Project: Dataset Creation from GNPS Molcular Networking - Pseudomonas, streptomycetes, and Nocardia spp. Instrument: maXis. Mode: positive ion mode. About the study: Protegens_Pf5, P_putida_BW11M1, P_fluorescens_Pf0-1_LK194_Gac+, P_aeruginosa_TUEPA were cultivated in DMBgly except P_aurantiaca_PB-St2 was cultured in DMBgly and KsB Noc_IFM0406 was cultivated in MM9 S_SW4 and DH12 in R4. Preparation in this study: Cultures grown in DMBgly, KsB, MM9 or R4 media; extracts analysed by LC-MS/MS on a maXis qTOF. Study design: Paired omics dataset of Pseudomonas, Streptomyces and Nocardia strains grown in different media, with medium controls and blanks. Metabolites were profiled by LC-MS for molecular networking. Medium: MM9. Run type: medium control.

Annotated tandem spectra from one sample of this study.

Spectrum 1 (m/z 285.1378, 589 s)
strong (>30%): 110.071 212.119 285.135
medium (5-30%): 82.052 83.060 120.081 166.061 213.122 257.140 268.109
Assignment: Composition C15H17N4O2+; not identified further.
Chance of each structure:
  0.49 CYCLO(-HIS-PHE), O=C1NC(Cc2cnc[nH]2)C(=O)NC1Cc1ccccc1 as [M+H]+
  0.14 Phe-his, NC(Cc1ccccc1)C(=O)NC(Cc1cnc[nH]1)C(=O)O as [M+H-H2O]+
  0.37 not listed
Fragment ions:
  285.135 C15H17N4O2+ (precursor)
  268.109 C15H14N3O2+
  257.140 C14H17N4O+
  212.119 C13H14N3+
  166.061 C7H8N3O2+
  120.081 C8H10N+
  110.071 C5H8N3+
  83.060 C4H7N2+

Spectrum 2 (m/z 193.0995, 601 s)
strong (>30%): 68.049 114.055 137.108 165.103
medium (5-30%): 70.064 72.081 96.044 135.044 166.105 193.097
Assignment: Composition C10H13N2O2+; not identified further.
Chance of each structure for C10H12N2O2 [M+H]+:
  0.11 O=C1C2CCCN2C(=O)C2=CCCN12 (in silico)
  0.89 not listed
Fragment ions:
  165.103 C9H13N2O+
  137.108 C8H13N2+
  135.044 C8H7O2+
  114.055 C5H8NO2+
  96.044 C5H6NO+
  72.081 C4H10N+
  70.064 C4H8N+
  68.049 C4H6N+

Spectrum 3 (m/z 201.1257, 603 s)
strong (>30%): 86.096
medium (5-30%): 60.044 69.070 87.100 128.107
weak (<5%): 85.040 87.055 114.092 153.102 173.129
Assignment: Composition C9H17N2O3+; not identified further.
Fragment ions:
  173.129 C8H17N2O2+
  128.107 C7H14NO+
  114.092 C6H12NO+
  87.055 C3H7N2O+
  86.096 C5H12N+
  69.070 C5H9+
  60.044 C2H6NO+

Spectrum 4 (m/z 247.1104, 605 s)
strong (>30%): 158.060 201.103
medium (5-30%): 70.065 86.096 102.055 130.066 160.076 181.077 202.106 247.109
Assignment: Likely formula C13H14N2O3 ([M+H]+, ion C13H15N2O3+).
Chance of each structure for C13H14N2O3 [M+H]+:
  0.13 CC1NC(C(=O)O)CC12C(=O)Nc1ccccc12 (in silico)
  0.87 not listed
Fragment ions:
  247.109 C13H15N2O3+ (precursor)
  201.103 C12H13N2O+
  181.077 C12H9N2+
  160.076 C10H10NO+
  158.060 C10H8NO+
  130.066 C9H8N+
  102.055 C4H8NO2+
  70.065 C4H8N+

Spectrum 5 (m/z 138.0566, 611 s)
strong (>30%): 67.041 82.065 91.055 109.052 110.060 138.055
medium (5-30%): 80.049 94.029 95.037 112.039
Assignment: Composition C7H8NO2+; not identified further.
Fragment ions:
  138.055 C7H8NO2+ (precursor)
  112.039 C5H6NO2+
  110.060 C6H8NO+
  109.052 C6H7NO+•
  95.037 C5H5NO+•
  94.029 C5H4NO+
  82.065 C5H8N+
  80.049 C5H6N+

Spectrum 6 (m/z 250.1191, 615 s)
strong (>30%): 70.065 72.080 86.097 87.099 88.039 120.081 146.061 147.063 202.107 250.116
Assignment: Composition C10H17N3NaO3+; not identified further. This ion alone may not settle the call.
Fragment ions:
  250.116 C10H17N3NaO3+ (precursor)
  146.061 C9H8NO+
  120.081 C8H10N+
  88.039 C3H6NO2+
  86.097 C5H12N+
  72.080 C4H10N+
  70.065 C4H8N+

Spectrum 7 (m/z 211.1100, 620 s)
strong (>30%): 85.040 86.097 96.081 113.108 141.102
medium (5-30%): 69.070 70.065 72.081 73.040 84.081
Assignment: Composition C10H15N2O3+; not identified further. Likely class: Carboxylic acids and derivatives.
Fragment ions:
  141.102 C7H13N2O+
  113.108 C6H13N2+
  96.081 C6H10N+
  86.097 C5H12N+
  85.040 C3H5N2O+
  84.081 C5H10N+
  73.040 C2H5N2O+
  72.081 C4H10N+
  70.065 C4H8N+
  69.070 C5H9+

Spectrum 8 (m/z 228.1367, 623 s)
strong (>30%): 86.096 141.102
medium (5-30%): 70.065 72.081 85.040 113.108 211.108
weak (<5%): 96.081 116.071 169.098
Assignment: Composition C10H18N3O3+; not identified further. Likely class: Carboxylic acids and derivatives.
Chance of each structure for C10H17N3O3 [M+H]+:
  0.07 CC(C)CC1NC(=O)C(CC(N)=O)NC1=O
  0.06 Cordycedipeptide A, CCC(C)C1NC(=O)C(CC(N)=O)NC1=O
  0.87 not listed
Fragment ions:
  211.108 C10H15N2O3+
  169.098 C8H13N2O2+
  141.102 C7H13N2O+
  116.071 C5H10NO2+
  113.108 C6H13N2+
  96.081 C6H10N+
  86.096 C5H12N+
  85.040 C3H5N2O+
  72.081 C4H10N+
  70.065 C4H8N+
